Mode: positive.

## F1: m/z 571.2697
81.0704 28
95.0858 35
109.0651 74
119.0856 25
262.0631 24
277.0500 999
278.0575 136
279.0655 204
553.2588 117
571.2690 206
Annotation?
Formula only (level 4): ion C35H39O7+; adduct uncertain. Retention time: 7.8 min.
Peaks:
109.0651 C7H9O+
277.0500 C17H9O4+
278.0575 C17H10O4+•
279.0655 C17H11O4+
553.2588 C35H37O6+ (loss of H2O)
571.2690 C35H39O7+ (precursor)

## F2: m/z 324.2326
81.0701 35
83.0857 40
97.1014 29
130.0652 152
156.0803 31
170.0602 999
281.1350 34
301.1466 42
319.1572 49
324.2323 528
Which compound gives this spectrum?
Composition C22H30NO+; not identified further. (p = 0.96). Retention time: 7.6 min.
Peaks:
130.0652 C9H8N+
170.0602 C11H8NO+
324.2323 C22H30NO+ (precursor)

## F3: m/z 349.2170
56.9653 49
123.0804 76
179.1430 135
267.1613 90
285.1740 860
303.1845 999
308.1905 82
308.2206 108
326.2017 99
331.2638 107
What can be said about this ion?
Unknown. Retention time: 7.5 min.

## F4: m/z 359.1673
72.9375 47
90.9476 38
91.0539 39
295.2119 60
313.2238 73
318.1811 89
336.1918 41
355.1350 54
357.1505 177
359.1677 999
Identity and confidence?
Unknown. Retention time: 7.7 min.

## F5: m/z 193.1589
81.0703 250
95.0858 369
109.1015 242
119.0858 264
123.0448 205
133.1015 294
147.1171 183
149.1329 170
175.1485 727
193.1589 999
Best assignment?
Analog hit: 12-Hydroxy lauric acid | O=C(O)CCCCCCCCCCCO | [M+H-2H2O]+ | delta +12.0000 | +C. 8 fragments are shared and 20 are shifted. That gives C13H21O+. Retention time: 7.8 min.
Peaks:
81.0703 C6H9+
95.0858 C7H11+ (loss of C6H10O)
109.1015 C8H13+ (loss of C5H8O)
119.0858 C9H11+ (loss of C4H10O)
133.1015 C10H13+ (loss of C3H8O)
147.1171 C11H15+ (loss of C2H6O)
149.1329 C11H17+ (loss of C2H4O)
175.1485 C13H19+ (loss of H2O)
193.1589 C13H21O+ (precursor)

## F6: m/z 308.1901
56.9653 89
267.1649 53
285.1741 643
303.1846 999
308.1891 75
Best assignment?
Unassigned. Retention time: 7.5 min.

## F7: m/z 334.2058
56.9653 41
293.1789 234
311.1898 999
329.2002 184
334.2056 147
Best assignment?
Unassigned. Retention time: 7.6 min.

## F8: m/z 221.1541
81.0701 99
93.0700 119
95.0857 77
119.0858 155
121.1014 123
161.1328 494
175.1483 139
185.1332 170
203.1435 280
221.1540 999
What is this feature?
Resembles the [M+H-H2O]+ spectrum of 5-(6-Methyl-6-hydroxyheptyl)furan-2(5H)-one (CC(C)(O)CCCCCC1C=CC(=O)O1, m/z 195.1380); the precursor differs by +C2H2. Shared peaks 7, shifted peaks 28. That gives C14H21O2+. Reads as C2H2 more (two carbons and a double bond). The link is tentative. Retention time: 7.7 min.
Peaks:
81.0701 C6H9+
93.0700 C7H9+
95.0857 C7H11+
119.0858 C9H11+
121.1014 C9H13+
161.1328 C12H17+ (loss of C2H4O2)
175.1483 C13H19+ (loss of CH2O2)
185.1332 C14H17+ (loss of 2 H2O)
203.1435 C14H19O+ (loss of H2O)
221.1540 C14H21O2+ (precursor)

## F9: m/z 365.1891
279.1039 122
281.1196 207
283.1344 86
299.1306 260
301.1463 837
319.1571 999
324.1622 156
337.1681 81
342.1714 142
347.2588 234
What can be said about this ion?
No annotation. Retention time: 7.5 min.

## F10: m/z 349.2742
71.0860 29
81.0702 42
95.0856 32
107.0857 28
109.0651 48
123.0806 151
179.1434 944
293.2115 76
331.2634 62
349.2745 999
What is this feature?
Ion C22H37O3+, likely [M+H]+ of C22H36O3; structure open. (p = 0.80). Retention time: 7.9 min.
Peaks:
81.0702 C6H9+
109.0651 C7H9O+
123.0806 C8H11O+
179.1434 C12H19O+
293.2115 C18H29O3+ (loss of C4H8)
331.2634 C22H35O2+ (loss of H2O)
349.2745 C22H37O3+ (precursor)
Candidates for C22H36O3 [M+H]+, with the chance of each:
12,15-Epoxy-13,14-dimethyleicosa-10,12,14-trienoic acid, CCCCCc1oc(C=CCCCCCCCCC(=O)O)c(C)c1C (20%)
other (80%)

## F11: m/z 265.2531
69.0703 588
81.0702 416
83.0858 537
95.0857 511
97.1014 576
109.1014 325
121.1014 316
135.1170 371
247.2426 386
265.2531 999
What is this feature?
Composition C18H33O+; not identified further. (p = 1.00). Retention time: 7.7 min.
Peaks:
69.0703 C5H9+
81.0702 C6H9+
83.0858 C6H11+
95.0857 C7H11+
97.1014 C7H13+
109.1014 C8H13+
121.1014 C9H13+
135.1170 C10H15+
247.2426 C18H31+ (loss of H2O)
265.2531 C18H33O+ (precursor)

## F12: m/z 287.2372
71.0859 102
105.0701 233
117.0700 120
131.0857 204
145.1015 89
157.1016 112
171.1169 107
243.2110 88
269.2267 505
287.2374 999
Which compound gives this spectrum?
Lipid FA 20:4 (C20H32O2, [M+H-H2O]+), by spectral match. Retention time: 7.7 min.
Peaks:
105.0701 C8H9+
117.0700 C9H9+
131.0857 C10H11+
145.1015 C11H13+
157.1016 C12H13+
171.1169 C13H15+
243.2110 C18H27+ (loss of C2H4O)
269.2267 C20H29+ (loss of H2O)
287.2374 C20H31O+ (precursor)

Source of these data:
Species named by the depositors: Bacteria
Acquired on: Q Exactive
This injection: strain: JB182
Project: Cheese culture extracts 20190516
